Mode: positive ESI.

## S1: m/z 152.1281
59.0493;100.0 "C3H7O+ loss of C3H11NO2"
77.0192;2.1
78.9991;2.1
88.0040;18.5
97.0093;22.2
100.0112;3.1
103.9810;2.3
107.0489;3.6
110.0601;4.0
117.0909;9.4 "C6H13O2+ loss of H2O + NH3"
124.0838;3.5
138.9797;2.8
Interpretation: C6H18NO3+; most likely C6H14O3 as [M+NH4]+. No structure assigned. Estimated probability 0.94. Eluted at 3.3 min.
Candidates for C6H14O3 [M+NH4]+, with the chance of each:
- poly(propylene glycol) macromolecule, CC(O)COC(C)CO, p=12%
- 1,1'-oxydi-2-propanol, CC(O)COCC(C)O, p=12%
- 2-(1-hydroxypropan-2-yloxy)propan-1-ol, CC(CO)OC(C)CO, p=5%
- something else, p=71%

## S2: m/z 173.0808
55.0180;5.5 "C3H3O+"
67.0543;11.4 "C5H7+"
71.0491;4.3 "C4H7O+"
79.0542;13.1 "C6H7+ loss of C2H6O4"
81.0698;70.6 "C6H9+ loss of C2H4O4"
83.0490;8.4 "C5H7O+ loss of C3H6O3"
85.0283;5.5 "C4H5O2+ loss of C4H8O2"
85.0647;14.5 "C5H9O+ loss of C3H4O3"
87.0440;8.9 "C4H7O2+ loss of C4H6O2"
93.0698;5.0 "C7H9+ loss of CH4O4"
95.0491;4.7 "C6H7O+ loss of C2H6O3"
109.0648;100.0 "C7H9O+ loss of CH2O2 + H2O"
111.0440;34.8 "C6H7O2+ loss of C2H6O2"
123.0440;6.0 "C7H7O2+ loss of CH6O2"
127.0753;31.8 "C7H11O2+ loss of CH2O2"
137.0597;93.5 "C8H9O2+ loss of 2 H2O"
155.0701;18.4 "C8H11O3+ loss of H2O"
173.0811;13.5 "C8H13O4+ precursor"
Interpretation: Composition C8H13O4+; not identified further. Estimated probability 1.00. Eluted at 3.3 min.

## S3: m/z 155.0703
55.0181;14.3 "C3H3O+"
55.0545;11.5 "C4H7+"
67.0542;17.3 "C5H7+ loss of C3H4O3"
72.9371;16.9
79.0541;15.2 "C6H7+ loss of C2H4O3"
81.0698;93.2 "C6H9+ loss of C2H2O3"
83.0490;34.1 "C5H7O+ loss of C3H4O2"
85.0283;13.8 "C4H5O2+ loss of C4H6O"
99.0439;11.3 "C5H7O2+ loss of C3H4O"
109.0647;56.5 "C7H9O+ loss of CH2O2"
111.0440;100.0 "C6H7O2+ loss of C2H4O"
113.9636;11.5
114.0914;11.8
127.0751;18.5 "C7H11O2+ loss of CO"
129.0546;21.7 "C6H9O3+ loss of C2H2"
131.9742;10.6
137.0598;32.6 "C8H9O2+ loss of H2O"
155.0701;46.3 "C8H11O3+ precursor"
Interpretation: Composition C8H11O3+; not identified further. Estimated probability 1.00. Eluted at 3.3 min.

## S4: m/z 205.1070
55.9347;6.5
67.0545;4.7 "C5H7+"
79.0541;17.4 "C6H7+"
81.0698;23.7 "C6H9+"
95.0854;52.6 "C7H11+"
105.0699;14.0 "C8H9+"
118.0654;5.4
123.0804;100.0 "C8H11O+ loss of CH6O4"
141.0911;16.8 "C8H13O2+ loss of CH2O2 + H2O"
146.0601;11.8
146.9615;3.1
149.0235;4.0
151.0753;32.3 "C9H11O2+ loss of 3 H2O"
163.9404;3.3
169.0858;20.8 "C9H13O3+ loss of 2 H2O"
181.9505;6.5
187.0965;24.6 "C9H15O4+ loss of H2O"
188.0703;12.9
Interpretation: C9H17O5+; most likely C9H16O5 as [M+H]+. No structure assigned. Estimated probability 1.00. Eluted at 3.4 min.
Candidates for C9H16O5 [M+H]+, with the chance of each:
- 4-hydroxynonanedioic acid, O=C(O)CCCCC(O)CCC(=O)O, p=15%
- 3-hydroxynonanedioic acid, O=C(O)CCCCCC(O)CC(=O)O (in silico), p=8%
- 2-hydroxynonanedioic acid, O=C(O)CCCCCCC(O)C(=O)O, p=7%
- something else, p=70%

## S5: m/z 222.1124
58.0653;50.5 "C3H8N+"
59.0730;7.9
60.0805;3.8 "C3H10N+"
71.0335;2.8
72.0189;2.5
91.0655;3.8
107.0490;10.7 "C7H7O+"
118.0411;8.0 "C8H6O+•"
119.0491;42.2 "C8H7O+"
135.0439;35.4 "C8H7O2+ loss of C4H9NO"
163.0390;21.9 "C9H7O3+ loss of C3H9N"
163.0762;5.5 "C10H11O2+ loss of C2H5NO"
178.1224;22.6 "C11H16NO+ loss of CO2"
192.8009;3.4
216.2458;4.0
222.1121;100.0 "C12H16NO3+ precursor"
Interpretation: Composition C12H16NO3+; not identified further. Estimated probability 1.00. Eluted at 3.4 min.

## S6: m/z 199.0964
71.0491;35.5 "C4H7O+"
74.0964;60.4
79.0541;41.1 "C6H7+"
91.0541;26.3 "C7H7+"
93.0698;82.7 "C7H9+"
95.0490;28.9 "C6H7O+"
100.0755;22.4
107.0491;27.0 "C7H7O+ loss of C3H8O3"
113.0596;100.0 "C6H9O2+ loss of C4H6O2"
121.0647;54.6 "C8H9O+ loss of C2H6O3"
135.0802;48.8 "C9H11O+ loss of CH2O2 + H2O"
139.0757;39.3 "C8H11O2+ loss of C2H4O2"
141.0545;24.5 "C7H9O3+ loss of C3H6O"
149.0595;41.4 "C9H9O2+ loss of CH6O2"
153.0910;21.9 "C9H13O2+ loss of CH2O2"
159.0652;38.9 "C7H11O4+ loss of C3H4"
163.0754;38.2 "C10H11O2+ loss of 2 H2O"
199.0956;54.6 "C10H15O4+ precursor"
Interpretation: Composition C10H15O4+; not identified further. Estimated probability 0.99. Eluted at 3.4 min.

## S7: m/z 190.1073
55.0180;2.6
55.0546;3.5
79.0544;2.8
81.0698;28.1 "C6H9+"
83.0489;3.6
85.0284;5.6 "C4H5O2+"
87.1202;2.3
93.0699;2.8
109.0647;44.0 "C7H9O+ loss of CH7NO3"
111.0440;21.6 "C6H7O2+ loss of C2H9NO2"
112.9939;2.3
119.0486;2.4
127.0754;18.8 "C7H11O2+ loss of CH5NO2"
137.0596;94.1 "C8H9O2+ loss of 2 H2O + NH3"
155.0700;27.1 "C8H11O3+ loss of H2O + NH3"
162.0548;52.0
166.9427;2.2
173.0807;100.0 "C8H13O4+ loss of NH3"
Interpretation: C8H16NO4+; most likely C8H12O4 as [M+NH4]+. No structure assigned. Estimated probability 0.98. Eluted at 3.4 min.

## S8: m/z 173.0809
58.0653;8.6
67.0542;6.5 "C5H7+"
71.0490;4.9 "C4H7O+"
81.0696;14.3 "C6H9+ loss of C2H4O4"
86.0964;8.5
87.0440;100.0 "C4H7O2+ loss of C4H6O2"
93.0698;6.2 "C7H9+ loss of CH4O4"
95.0855;17.2 "C7H11+ loss of CH2O4"
109.0648;16.6 "C7H9O+ loss of CH2O2 + H2O"
109.1012;7.3
115.0389;44.3 "C5H7O3+ loss of C3H6O"
127.0755;9.1 "C7H11O2+ loss of CH2O2"
133.0496;5.7 "C5H9O4+ loss of C3H4"
137.0596;14.6 "C8H9O2+ loss of 2 H2O"
137.0959;9.4
149.9780;5.0
155.0700;9.0 "C8H11O3+ loss of H2O"
173.0814;27.6 "C8H13O4+ precursor"
Interpretation: Composition C8H13O4+; not identified further. Estimated probability 0.99. Eluted at 3.4 min.

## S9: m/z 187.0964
55.9346;9.9
67.0542;8.8 "C5H7+"
79.0541;24.0 "C6H7+"
81.0698;36.2 "C6H9+"
88.0215;4.0
90.9476;6.3
95.0854;70.1 "C7H11+ loss of C2H4O4"
105.0698;16.8 "C8H9+ loss of CH6O4"
118.9673;14.6
119.9750;19.8
123.0803;100.0 "C8H11O+ loss of CH2O2 + H2O"
134.9621;3.1
141.0909;13.1 "C8H13O2+ loss of CH2O2"
151.0752;17.8 "C9H11O2+ loss of 2 H2O"
163.9646;3.7
169.0858;8.2 "C9H13O3+ loss of H2O"
181.9508;5.8
187.0969;7.8 "C9H15O4+ precursor"
Interpretation: Composition C9H15O4+; not identified further. Estimated probability 1.00. Eluted at 3.4 min.

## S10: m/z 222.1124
58.0653;56.7 "C3H8N+"
59.0731;9.0
60.0810;5.0 "C3H10N+"
91.0669;4.8
107.0490;10.8 "C7H7O+"
118.0412;20.5 "C8H6O+•"
119.0491;46.5 "C8H7O+"
123.1166;6.0 "C9H15+ loss of C3HNO3"
135.0438;32.5 "C8H7O2+ loss of C4H9NO"
163.0383;25.4 "C9H7O3+ loss of C3H9N"
178.1224;37.7 "C11H16NO+ loss of CO2"
205.2092;3.4
222.1123;100.0 "C12H16NO3+ precursor"
Interpretation: Composition C12H16NO3+; not identified further. Estimated probability 1.00. Eluted at 3.4 min.

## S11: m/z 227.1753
55.0544;11.7 "C4H7+"
83.0854;7.1 "C6H11+"
100.1120;100.0 "C6H14N+"
139.0866;1.0
209.1648;17.4 "C12H21N2O+ loss of H2O"
227.1751;44.1 "C12H23N2O2+ precursor"
Interpretation: Composition C12H23N2O2+; not identified further. Estimated probability 1.00. Eluted at 3.5 min.

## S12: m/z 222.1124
58.0653;55.9 "C3H8N+"
59.0732;4.4
79.0542;3.6 "C6H7+"
86.0340;2.6
107.0490;9.3 "C7H7O+"
118.0416;15.5 "C8H6O+•"
119.0491;51.0 "C8H7O+"
119.0857;3.7 "C9H11+"
135.0439;34.4 "C8H7O2+ loss of C4H9NO"
145.0644;3.5 "C10H9O+ loss of C2H7NO2"
147.0439;11.5 "C9H7O2+ loss of C3H9NO"
163.0390;20.2 "C9H7O3+ loss of C3H9N"
163.0751;7.3 "C10H11O2+ loss of C2H5NO"
178.1225;26.1 "C11H16NO+ loss of CO2"
222.1122;100.0 "C12H16NO3+ precursor"
Interpretation: Composition C12H16NO3+; not identified further. Estimated probability 1.00. Eluted at 3.5 min.

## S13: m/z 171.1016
55.0181;9.2 "C3H3O+"
55.0545;24.7 "C4H7+"
67.0543;7.0 "C5H7+"
72.0444;86.0
79.0541;22.0 "C6H7+ loss of C3H8O3"
83.0491;10.2 "C5H7O+ loss of C4H8O2"
83.0855;39.9 "C6H11+ loss of C3H4O3"
89.0709;83.3
91.0541;11.4 "C7H7+ loss of C2H8O3"
91.0649;6.9
93.0699;88.4 "C7H9+ loss of C2H6O3"
95.0491;43.8 "C6H7O+ loss of C3H8O2"
107.0855;65.8 "C8H11+ loss of CH2O2 + H2O"
111.0804;45.1 "C7H11O+ loss of C2H4O2"
117.0695;7.2 "C9H9+ loss of 3 H2O"
125.0962;13.2 "C8H13O+ loss of CH2O2"
135.0805;100.0 "C9H11O+ loss of 2 H2O"
153.0909;74.1 "C9H13O2+ loss of H2O"
Interpretation: C9H15O3+; most likely C9H14O3 as [M+H]+. No structure assigned. Estimated probability 0.91. Eluted at 3.5 min.
Candidates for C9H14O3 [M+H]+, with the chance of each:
- 5-(4-oxopentyl)oxolan-2-one, CC(=O)CCCC1CCC(=O)O1, p=18%
- 6-(3-oxobutyl)oxan-2-one, CC(=O)CCC1CCCC(=O)O1, p=4%
- something else, p=78%

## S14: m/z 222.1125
50.9843;3.0
58.0653;54.6 "C3H8N+"
59.0734;5.1
60.0810;4.2 "C3H10N+"
91.0585;3.8
107.0494;13.9 "C7H7O+"
118.0411;17.7 "C8H6O+•"
119.0491;51.6 "C8H7O+"
135.0440;30.2 "C8H7O2+ loss of C4H9NO"
163.0392;24.5 "C9H7O3+ loss of C3H9N"
163.0746;5.3 "C10H11O2+ loss of C2H5NO"
178.1226;30.5 "C11H16NO+ loss of CO2"
222.1122;100.0 "C12H16NO3+ precursor"
Interpretation: Composition C12H16NO3+; not identified further. Estimated probability 1.00. Eluted at 3.5 min.

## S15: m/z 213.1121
67.0542;5.5 "C5H7+"
79.0541;9.6 "C6H7+"
83.0490;7.3 "C5H7O+"
88.0756;14.7
91.0661;5.4
93.0697;12.8 "C7H9+"
95.0491;18.5 "C6H7O+"
105.0698;8.3 "C8H9+"
107.0853;18.5 "C8H11+"
117.0698;19.2 "C9H9+ loss of C2H8O4"
121.1012;4.0
131.0854;27.1 "C10H11+ loss of CH6O4"
135.0800;9.5 "C9H11O+ loss of C2H6O3"
149.0961;28.9 "C10H13O+ loss of CH2O2 + H2O"
159.0805;29.4 "C11H11O+ loss of 3 H2O"
177.0909;100.0 "C11H13O2+ loss of 2 H2O"
195.1014;30.6 "C11H15O3+ loss of H2O"
213.1117;24.0 "C11H17O4+ precursor"
Interpretation: Composition C11H17O4+; not identified further. Estimated probability 1.00. Eluted at 3.5 min.

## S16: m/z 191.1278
55.0546;5.0 "C4H7+"
59.0494;5.8 "C3H7O+"
67.0543;20.2 "C5H7+"
69.0334;17.5 "C4H5O+"
69.0699;4.9 "C5H9+"
71.0490;12.7 "C4H7O+"
79.0542;4.2 "C6H7+"
85.0284;5.3 "C4H5O2+"
91.0542;11.6 "C7H7+"
91.0668;4.7
93.0699;23.6 "C7H9+ loss of C2H10O4"
95.0854;100.0 "C7H11+ loss of C2H8O4"
109.1010;30.5 "C8H13+ loss of CH6O4"
113.0598;4.0 "C6H9O2+ loss of C3H10O2"
119.0855;51.3 "C9H11+ loss of H8O4"
123.9723;6.7
137.0961;71.5 "C9H13O+ loss of 3 H2O"
155.1063;18.1 "C9H15O2+ loss of 2 H2O"
Interpretation: C9H19O4+; most likely C9H18O4 as [M+H]+. No structure assigned. Estimated probability 0.93. Eluted at 3.6 min.

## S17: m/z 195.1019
79.0538;2.2
89.0596;100.0
93.0695;3.0
95.0492;4.6 "C6H7O+"
107.0494;1.8
107.0703;7.8 "C4H11O3+ loss of C7H4"
107.0855;3.6
117.0699;3.9
121.1011;1.7
131.0853;5.1 "C10H11+ loss of CH2O2 + H2O"
133.0859;19.6
135.0440;6.0 "C8H7O2+ loss of C3H8O"
136.0473;4.5
149.0963;5.1 "C10H13O+ loss of CH2O2"
151.0967;3.0
159.0802;6.6 "C11H11O+ loss of 2 H2O"
177.0911;13.9 "C11H13O2+ loss of H2O"
195.1035;2.7 "C11H15O3+ precursor"
Interpretation: Composition C11H15O3+; not identified further. Estimated probability 1.00. Eluted at 3.6 min.

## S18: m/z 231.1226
67.0544;6.0 "C5H7+"
79.0543;12.5 "C6H7+"
83.0490;7.8 "C5H7O+"
93.0699;16.9 "C7H9+"
95.0491;22.8 "C6H7O+"
105.0698;5.5 "C8H9+"
107.0855;21.6 "C8H11+"
111.0441;5.7 "C6H7O2+"
117.0698;28.7
121.1012;8.3 "C9H13+"
131.0854;30.7 "C10H11+"
135.0801;12.9 "C9H11O+ loss of C2H8O4"
149.0959;30.9 "C10H13O+ loss of CH6O4"
159.0803;33.8 "C11H11O+ loss of H8O4"
163.0751;6.1
177.0909;100.0 "C11H13O2+ loss of 3 H2O"
195.1012;40.3 "C11H15O3+ loss of 2 H2O"
213.1121;27.7 "C11H17O4+ loss of H2O"
Interpretation: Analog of Hydroxysebacic acid (O=C(O)CCCCCCC(O)CC(=O)O); mass difference +12.0000, +C. Ion C11H19O5+, neutral C11H18O5. The formula is firmer than the structure. Eluted at 3.6 min.

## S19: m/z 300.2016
57.0383;5.4
89.0596;100.0 "C4H9O2+ (piece *CCOCCO)"
133.0858;48.3 "C6H13O3+ (piece *CCOCCOCCO)"
177.1123;16.0
235.7951;8.5
283.1750;62.7 "C12H27O7+ loss of NH3"
Interpretation: [M+NH4]+ of C12H26O7: Hexaethylene glycol, OCCOCCOCCOCCOCCOCCO. Estimated probability 0.94. Eluted at 3.6 min.
Candidates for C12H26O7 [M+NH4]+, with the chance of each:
- Hexaethylene glycol, OCCOCCOCCOCCOCCOCCO, p=94%
- something else, p=6%

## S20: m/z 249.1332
79.0542;22.7 "C6H7+"
91.0541;29.2 "C7H7+"
91.0643;16.1
93.0697;79.6 "C7H9+"
99.0439;36.1 "C5H7O2+"
107.0489;17.4 "C7H7O+"
107.0854;21.9 "C8H11+"
117.0700;45.0 "C9H9+"
121.0645;29.4 "C8H9O+"
135.0803;100.0 "C9H11O+"
153.0908;23.5 "C9H13O2+ loss of C2H8O4"
163.0750;87.7 "C10H11O2+ loss of CH10O4"
177.0906;23.0 "C11H13O2+ loss of H8O4"
178.0943;29.7
195.1013;35.0 "C11H15O3+ loss of 3 H2O"
199.0966;91.3 "C10H15O4+ loss of CH6O2"
213.1121;86.0 "C11H17O4+ loss of 2 H2O"
214.1154;26.2
Interpretation: C11H21O6+; most likely C11H20O6 as [M+H]+. No structure assigned. Estimated probability 0.97. Eluted at 3.6 min.

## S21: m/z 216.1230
55.0181;5.2 "C3H3O+"
67.0545;12.1 "C5H7+"
76.0394;10.1 "C2H6NO2+"
79.0539;5.4 "C6H7+"
93.0700;21.9 "C7H9+"
95.0854;100.0 "C7H11+"
98.0601;12.8 "C5H8NO+"
99.0808;7.4 "C6H11O+"
121.0646;5.2 "C8H9O+ loss of C2H9NO3"
123.0806;9.5 "C8H11O+ loss of C2H7NO3"
135.0806;24.9 "C9H11O+ loss of CH7NO3"
153.0914;9.5 "C9H13O2+ loss of CH5NO2"
159.1020;7.2 "C8H15O3+ loss of C2H3NO"
163.0754;19.1 "C10H11O2+ loss of 2 H2O + NH3"
199.0963;48.2 "C10H15O4+ loss of NH3"
216.1236;16.8 "C10H18NO4+ precursor"
Interpretation: Composition C10H18NO4+; not identified further. Estimated probability 1.00. Eluted at 3.6 min.

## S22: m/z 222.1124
58.0653;57.3 "C3H8N+"
59.0731;8.0
91.0661;9.1
107.0488;5.0 "C7H7O+"
118.0407;15.9 "C8H6O+•"
119.0491;45.1 "C8H7O+"
135.0439;36.3 "C8H7O2+ loss of C4H9NO"
163.0389;21.0 "C9H7O3+ loss of C3H9N"
178.1223;27.9 "C11H16NO+ loss of CO2"
198.9778;3.9
222.1123;100.0 "C12H16NO3+ precursor"
Interpretation: Composition C12H16NO3+; not identified further. Estimated probability 1.00. Eluted at 3.6 min.

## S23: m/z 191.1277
55.0544;7.4 "C4H7+"
59.0492;2.8
67.0543;18.1 "C5H7+"
69.0335;15.3 "C4H5O+"
69.0698;3.5
71.0491;13.4 "C4H7O+"
79.0543;3.8
85.0283;5.8 "C4H5O2+"
93.0699;17.5 "C7H9+ loss of C2H10O4"
95.0490;4.0
95.0854;100.0 "C7H11+ loss of C2H8O4"
99.0441;3.8
101.0595;3.0
109.1011;26.5 "C8H13+ loss of CH6O4"
119.0855;31.5 "C9H11+ loss of H8O4"
137.0960;79.3 "C9H13O+ loss of 3 H2O"
155.1064;20.5 "C9H15O2+ loss of 2 H2O"
173.1176;2.9
Interpretation: C9H19O4+; most likely C9H18O4 as [M+H]+. No structure assigned. Estimated probability 0.93. Eluted at 3.6 min.

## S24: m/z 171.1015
55.0182;4.3 "C3H3O+"
55.0544;5.5 "C4H7+"
57.0337;100.0 "C3H5O+"
67.0545;4.6 "C5H7+"
69.0699;6.7 "C5H9+"
72.0443;23.4
79.0541;43.0 "C6H7+ loss of C3H8O3"
83.0853;5.5 "C6H11+ loss of C3H4O3"
89.0709;18.4
93.0698;8.5 "C7H9+ loss of C2H6O3"
95.0494;3.8
97.0647;27.8 "C6H9O+ loss of C3H6O2"
107.0854;55.5 "C8H11+ loss of CH2O2 + H2O"
111.0442;4.1 "C6H7O2+ loss of C3H8O"
125.0961;28.8 "C8H13O+ loss of CH2O2"
135.0805;12.2 "C9H11O+ loss of 2 H2O"
153.0909;50.7 "C9H13O2+ loss of H2O"
171.1011;5.7 "C9H15O3+ precursor"
Interpretation: Composition C9H15O3+; not identified further. Estimated probability 1.00. Eluted at 3.6 min.

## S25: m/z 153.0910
55.0180;5.5 "C3H3O+ loss of C6H10O"
55.9347;3.7
57.0337;100.0 "C3H5O+ loss of C6H8O"
67.0542;4.5 "C5H7+ loss of C4H6O2"
79.0541;60.1 "C6H7+ loss of C3H6O2"
89.0019;3.4
91.0542;7.4 "C7H7+ loss of C2H6O2"
93.0697;13.9 "C7H9+ loss of C2H4O2"
95.0491;8.4 "C6H7O+ loss of C3H6O"
97.0647;13.9 "C6H9O+ loss of C3H4O"
98.0072;6.7
107.0854;29.2 "C8H11+ loss of CH2O2"
109.0648;5.3 "C7H9O+ loss of C2H4O"
111.0077;3.2
111.0435;3.7
125.0959;3.1
135.0806;16.1 "C9H11O+ loss of H2O"
153.0910;46.6 "C9H13O2+ precursor"
Interpretation: Composition C9H13O2+; not identified further. Estimated probability 1.00. Eluted at 3.7 min.

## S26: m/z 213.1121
81.0697;31.2 "C6H9+"
88.0757;17.3
93.0697;14.2 "C7H9+"
95.0489;23.8 "C6H7O+"
107.0854;20.1 "C8H11+"
109.0647;38.0 "C7H9O+"
111.0439;22.4 "C6H7O2+"
117.0697;22.8 "C9H9+ loss of C2H8O4"
127.0755;18.6 "C7H11O2+ loss of C4H6O2"
131.0856;27.3 "C10H11+ loss of CH6O4"
137.0596;56.1 "C8H9O2+ loss of C3H8O2"
149.0961;29.1 "C10H13O+ loss of CH2O2 + H2O"
155.0703;15.1 "C8H11O3+ loss of C3H6O"
159.0803;32.6 "C11H11O+ loss of 3 H2O"
173.0801;12.9 "C8H13O4+ loss of C3H4"
177.0908;100.0 "C11H13O2+ loss of 2 H2O"
195.1014;31.4 "C11H15O3+ loss of H2O"
213.1119;50.1 "C11H17O4+ precursor"
Interpretation: Composition C11H17O4+; not identified further. Estimated probability 1.00. Eluted at 3.7 min.

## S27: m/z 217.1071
59.0493;5.4 "C3H7O+"
67.0543;11.2 "C5H7+"
69.0700;20.3 "C5H9+"
71.0491;39.5 "C4H7O+"
79.0542;4.7 "C6H7+"
85.0284;62.8 "C4H5O2+"
93.0700;4.7 "C7H9+"
95.0490;16.5 "C6H7O+"
103.0388;6.3 "C4H7O3+"
113.0597;100.0 "C6H9O2+"
123.0440;14.5 "C7H7O2+ loss of C3H10O3"
131.0342;8.9 "C5H7O4+ loss of C5H10O"
135.0801;2.9
141.0545;18.4 "C7H9O3+ loss of C3H8O2"
159.0652;90.2 "C7H11O4+ loss of C3H6O"
177.0759;4.7 "C7H13O5+ loss of C3H4"
199.0967;23.9 "C10H15O4+ loss of H2O"
217.1071;21.5 "C10H17O5+ precursor"
Interpretation: Tentative composition C10H17O5+. Estimated probability 0.62. Eluted at 3.7 min.

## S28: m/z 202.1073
55.0181;9.1 "C3H3O+"
67.0543;3.9
79.0541;23.8 "C6H7+"
81.0697;5.6 "C6H9+"
85.0283;36.2 "C4H5O2+"
91.0542;3.9
93.0699;17.4 "C7H9+"
95.0487;3.6
98.0962;3.9
101.0233;10.8 "C4H5O3+"
107.0490;22.4 "C7H7O+ loss of C2H9NO3"
113.0418;7.1
121.0647;68.2 "C8H9O+ loss of CH7NO3"
128.1440;3.0
139.0754;19.4 "C8H11O2+ loss of CH5NO2"
149.0597;37.2 "C9H9O2+ loss of 2 H2O + NH3"
167.0703;27.1 "C9H11O3+ loss of H2O + NH3"
185.0806;100.0 "C9H13O4+ loss of NH3"
Interpretation: Composition C9H16NO4+; not identified further. Estimated probability 1.00. Eluted at 3.7 min.

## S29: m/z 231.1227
55.0181;6.4 "C3H3O+"
67.0542;7.2 "C5H7+"
79.0541;8.1 "C6H7+"
81.0698;52.0 "C6H9+"
83.0491;9.0 "C5H7O+"
93.0697;10.2 "C7H9+"
95.0490;6.5 "C6H7O+"
109.0647;72.5 "C7H9O+"
111.0440;27.9 "C6H7O2+"
127.0753;27.5 "C7H11O2+"
131.0854;6.6 "C10H11+"
137.0596;100.0 "C8H9O2+ loss of C3H10O3"
149.0962;8.2 "C10H13O+ loss of CH6O4"
155.0701;32.4 "C8H11O3+ loss of C3H8O2"
173.0808;63.9 "C8H13O4+ loss of C3H6O"
177.0909;28.8 "C11H13O2+ loss of 3 H2O"
195.1015;10.4 "C11H15O3+ loss of 2 H2O"
213.1120;42.9 "C11H17O4+ loss of H2O"
Interpretation: Tentative composition C11H19O5+. Estimated probability 0.82. Eluted at 3.7 min.

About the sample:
Sample origin: Mus musculus
MS platform: Q Exactive
Study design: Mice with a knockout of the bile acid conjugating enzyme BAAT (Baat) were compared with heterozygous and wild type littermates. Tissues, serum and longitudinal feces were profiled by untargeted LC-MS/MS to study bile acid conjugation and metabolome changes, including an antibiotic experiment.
This injection: genotype: wild type; material: blood serum; extract: 70% methanol
Project: BAAT knockout mouse metabolome
